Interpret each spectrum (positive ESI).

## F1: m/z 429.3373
69.071 51 C5H9+
81.070 58 C6H9+
95.086 72 C7H11+
107.086 63 C8H11+
109.102 63 C8H13+
121.101 55
133.101 64
135.117 100 C10H15+
147.117 66 C11H15+
161.133 77 C12H17+
Call: Level 3: C28H44O3 | [M+H]+ | Ergosterol peroxide or isomer | CC(C)C(C)C=CC(C)C1CCC2C1(C)CCC1C23C=CC2(CC(O)CCC12C)OO3. Retention time: 382 s.

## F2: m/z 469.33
64.018 21
69.071 22 C5H9+
81.070 34 C6H9+
93.070 20 C7H9+
95.086 39 C7H11+
107.086 30 C8H11+
109.101 31 C8H13+
121.101 22
299.201 23
469.329 100 precursor
Call: [M+H]+ of C30H44O4; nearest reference C12C(=O)CC3=C4CC(C)(C(=O)O)CCC4(C)CCC3(C)C1(C)CCC1C(C)(C)C(=O)CCC12C, or a close isomer. Retention time: 382 s.

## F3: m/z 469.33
69.071 45 C5H9+
81.070 65 C6H9+
83.086 43
93.070 39 C7H9+
95.086 100 C7H11+
107.086 89 C8H11+
109.102 86 C8H13+
119.086 48 C9H11+
121.101 65
137.133 42
Call: [M+H]+ of C30H44O4; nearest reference CC1(C(=O)O)CCC2(C)CCC3(C)C(=C2C1)CC(=O)C1C2(C)CCC(=O)C(C)(C)C2CCC13C, or a close isomer. Retention time: 387 s.

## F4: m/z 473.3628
81.070 22 C6H9+
95.086 33 C7H11+
107.086 30 C8H11+
109.101 25 C8H13+
121.101 21
135.117 23 C10H15+
159.117 21 C12H15+
395.294 27 C27H39O2+ (loss of C3H10O2)
413.305 100 C27H41O3+ (loss of C3H8O)
414.307 22
Call: The ion is best explained as C30H49O4+. Retention time: 387 s.

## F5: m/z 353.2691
67.055 79 C5H7+
81.070 100 C6H9+
93.070 50 C7H9+
95.086 86 C7H11+
107.086 53 C8H11+
109.102 56 C8H13+
121.102 55
135.117 48 C10H15+
149.133 36 C11H17+
261.221 47 C18H29O+ (loss of C3H8O3)
Call: C21H36O4, seen as [M+H]+: MG 18:3. The chain is known only by its carbons and double bonds. Retention time: 392 s.

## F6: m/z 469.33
81.070 65 C6H9+
95.086 100 C7H11+
107.086 64 C8H11+
109.102 80 C8H13+
121.101 66
123.117 49 C9H15+
139.075 61
159.117 46 C12H15+
171.117 53 C13H15+
173.133 74 C13H17+
Call: [M+H]+ of C30H44O4; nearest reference CC1(C(=O)O)CCC2(C)CCC3(C)C(=C2C1)CC(=O)C1C2(C)CCC(=O)C(C)(C)C2CCC13C, or a close isomer. Retention time: 394 s.

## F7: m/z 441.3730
69.071 65 C5H9+ (*CC=C(C)C)
81.070 71 C6H9+
83.086 48 C6H11+ (*CCC=C(C)C)
95.086 100 C7H11+
107.086 75 C8H11+
109.101 83 C8H13+
121.101 74
133.101 51
147.117 64 C11H15+
159.117 51 C12H15+
Call: Neutral formula C30H52O4 ([M+H-2H2O]+); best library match Protopanaxatriol, SMILES CC(C)=CCCC(C)(O)C1CCC2(C)C1C(O)CC1C3(C)CCC(O)C(C)(C)C3C(O)CC12C. Retention time: 411 s.

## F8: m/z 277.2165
67.055 31 C5H7+
69.071 25 C5H9+
79.055 53 C6H7+ (loss of C12H22O2)
81.070 47 C6H9+ (loss of C12H20O2)
93.070 100 C7H9+ (loss of C11H20O2)
95.086 35 C7H11+ (loss of C11H18O2)
107.086 68 C8H11+ (loss of C10H18O2)
121.101 67
135.117 51 C10H15+ (loss of C8H14O2)
149.132 23 C11H17+ (loss of C7H12O2)
Call: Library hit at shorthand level: FA 18:3;O | C18H30O3 | [M+H-H2O]+. Only the carbons, unsaturation and extra oxygens of the chain are known. Retention time: 412 s.

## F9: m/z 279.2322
67.055 85 C5H7+
69.071 13 C5H9+
81.070 100 C6H9+ (loss of C12H22O2)
83.086 11 C6H11+ (loss of C12H20O2)
93.070 9 C7H9+ (loss of C11H22O2)
95.086 90 C7H11+ (loss of C11H20O2)
109.101 59 C8H13+ (loss of C10H18O2)
121.101 10
123.117 31 C9H15+ (loss of C9H16O2)
137.132 10 C10H17+ (loss of C8H14O2)
Call: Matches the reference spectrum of FA 18:2;O: C18H32O3, ion [M+H-H2O]+. Only the carbons, unsaturation and extra oxygens of the chain are known. Retention time: 413 s.

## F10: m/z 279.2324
67.055 78 C5H7+
69.071 16 C5H9+
81.070 100 C6H9+ (loss of C12H22O2)
93.070 13 C7H9+ (loss of C11H22O2)
95.086 84 C7H11+ (loss of C11H20O2)
107.086 12 C8H11+ (loss of C10H20O2)
109.102 36 C8H13+ (loss of C10H18O2)
123.117 18 C9H15+ (loss of C9H16O2)
135.117 11 C10H15+ (loss of C8H16O2)
149.024 14
Call: Lipid FA 18:2;O (C18H32O3, [M+H-H2O]+), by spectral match. Retention time: 423 s.

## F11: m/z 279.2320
67.055 86 C5H7+
69.070 10 C5H9+
81.070 100 C6H9+ (loss of C12H22O2)
93.070 10 C7H9+ (loss of C11H22O2)
95.086 90 C7H11+ (loss of C11H20O2)
107.086 9 C8H11+ (loss of C10H20O2)
109.101 38 C8H13+ (loss of C10H18O2)
121.101 10
123.117 17 C9H15+ (loss of C9H16O2)
135.117 9 C10H15+ (loss of C8H16O2)
Call: Lipid FA 18:3 (C18H30O2, [M+H]+), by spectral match. Retention time: 427 s.

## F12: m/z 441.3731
69.071 57 C5H9+ (*CC=C(C)C)
81.070 71 C6H9+
83.086 53 C6H11+ (*CCC=C(C)C)
95.086 100 C7H11+
107.086 67 C8H11+
109.102 79 C8H13+
121.101 80
147.117 61 C11H15+
155.143 61
161.133 51 C12H17+
Call: Neutral formula C30H52O4 ([M+H-2H2O]+); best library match Protopanaxatriol, SMILES CC(C)=CCCC(C)(O)C1CCC2(C)C1C(O)CC1C3(C)CCC(O)C(C)(C)C3C(O)CC12C. A positional isomer or stereoisomer could give the same spectrum. Retention time: 428 s.

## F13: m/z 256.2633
57.071 8 C4H9+ (loss of C12H25NO)
69.071 3 C5H9+ (loss of C11H25NO)
71.086 5 C5H11+ (loss of C11H23NO)
74.061 4 C3H8NO+ (loss of C13H26)
83.086 2 C6H11+ (loss of C10H23NO)
88.076 18 C4H10NO+ (loss of C12H24)
102.092 11 C5H12NO+ (loss of C11H22)
116.107 4 C6H14NO+ (loss of C10H20)
130.123 2 C7H16NO+ (loss of C9H18)
256.264 100 precursor
Call: Putatively Palmitamide (C16H33NO, [M+H]+): CCCCCCCCCCCCCCCC(N)=O Branching and double-bond position are not determined by this spectrum. Retention time: 430 s.

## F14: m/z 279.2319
67.055 80 C5H7+
69.071 11 C5H9+
81.070 100 C6H9+ (loss of C12H22O2)
93.070 12 C7H9+ (loss of C11H22O2)
95.086 87 C7H11+ (loss of C11H20O2)
107.086 10 C8H11+ (loss of C10H20O2)
109.102 32 C8H13+ (loss of C10H18O2)
121.101 11
123.117 14 C9H15+ (loss of C9H16O2)
135.117 12 C10H15+ (loss of C8H16O2)
Call: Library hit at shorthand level: FA 18:3 | C18H30O2 | [M+H]+. Retention time: 433 s.

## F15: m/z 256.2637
57.071 8 C4H9+ (loss of C12H25NO)
69.070 3 C5H9+ (loss of C11H25NO)
71.086 5 C5H11+ (loss of C11H23NO)
74.061 4 C3H8NO+ (loss of C13H26)
81.070 2 C6H9+ (loss of C10H25NO)
83.086 3 C6H11+ (loss of C10H23NO)
88.076 19 C4H10NO+ (loss of C12H24)
102.092 11 C5H12NO+ (loss of C11H22)
116.107 4 C6H14NO+ (loss of C10H20)
256.263 100 precursor
Call: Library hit: Palmitamide; C16H33NO; [M+H]+; CCCCCCCCCCCCCCCC(N)=O. In shorthand, FA 16:0 amide. The spectrum does not place double bonds or branches. Retention time: 434 s.

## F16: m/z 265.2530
55.055 42 C4H7+
67.055 35 C5H7+ (loss of C13H26O)
69.071 100 C5H9+ (loss of C13H24O)
81.070 63 C6H9+ (loss of C12H24O)
83.086 94 C6H11+ (loss of C12H22O)
95.086 74 C7H11+ (loss of C11H22O)
97.102 87 C7H13+ (loss of C11H20O)
109.102 44 C8H13+ (loss of C10H20O)
121.101 40
135.117 42 C10H15+ (loss of C8H18O)
Call: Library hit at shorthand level: FA 18:1 | C18H34O2 | [M+H-H2O]+. The chain is known only by its carbons and double bonds. Retention time: 435 s.

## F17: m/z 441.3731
69.071 69 C5H9+ (*CC=C(C)C)
81.071 76 C6H9+
83.086 44 C6H11+ (*CCC=C(C)C)
95.086 100 C7H11+
107.086 66 C8H11+
109.102 82 C8H13+
121.102 76
133.101 47
135.117 49 C10H15+
147.117 50 C11H15+
Call: [M+H-2H2O]+, C30H52O4, C1(O)CC2(C)C(CC(O)C3C(C(C)(O)CCC=C(C)C)CCC32C)C2(C)CCC(O)C(C)(C)C12, Protopanaxatriol [level 2]. Retention time: 446 s.

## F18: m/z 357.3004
57.071 49 C4H9+
67.055 46 C5H7+
69.071 67 C5H9+
81.070 71 C6H9+
83.086 62 C6H11+
95.086 81 C7H11+
97.102 45 C7H13+
109.102 52 C8H13+
121.101 100
135.117 76 C10H15+
Call: Lipid MG 18:1 (C21H40O4, [M+H]+), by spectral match. Double-bond position and branching are not determined. Retention time: 449 s.

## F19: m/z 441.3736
69.071 57 C5H9+ (*CC=C(C)C)
81.070 66 C6H9+
95.086 96 C7H11+
107.086 52 C8H11+
109.101 77 C8H13+
121.101 100
123.117 55 C9H15+
147.117 72 C11H15+
149.132 56 C11H17+
161.132 47 C12H17+
Call: C30H52O4, seen as [M+H-2H2O]+. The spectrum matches Protopanaxatriol, CC(C)=CCCC(C)(O)C1CCC2(C)C1C(O)CC1C3(C)CCC(O)C(C)(C)C3C(O)CC12C (MSI level 2). Retention time: 449 s.

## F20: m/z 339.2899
55.055 50 C4H7+
57.034 36 C3H5O+
57.071 45 C4H9+
67.055 39 C5H7+
69.071 100 C5H9+
81.070 56 C6H9+
83.086 88 C6H11+
95.086 69 C7H11+
97.102 55 C7H13+
109.102 34 C8H13+
Call: MG 18:1, C21H40O4, [M+H-H2O]+ (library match). Retention time: 450 s.

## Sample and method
Species: Euphorbiaceae
Acquired on: Q-Exactive Plus
Preparation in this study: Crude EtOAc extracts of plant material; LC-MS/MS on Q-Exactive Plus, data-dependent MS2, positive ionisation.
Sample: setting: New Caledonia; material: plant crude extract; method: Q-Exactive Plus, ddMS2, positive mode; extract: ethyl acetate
Dataset: New Caledonian Euphorbiaceae part2
MassIVE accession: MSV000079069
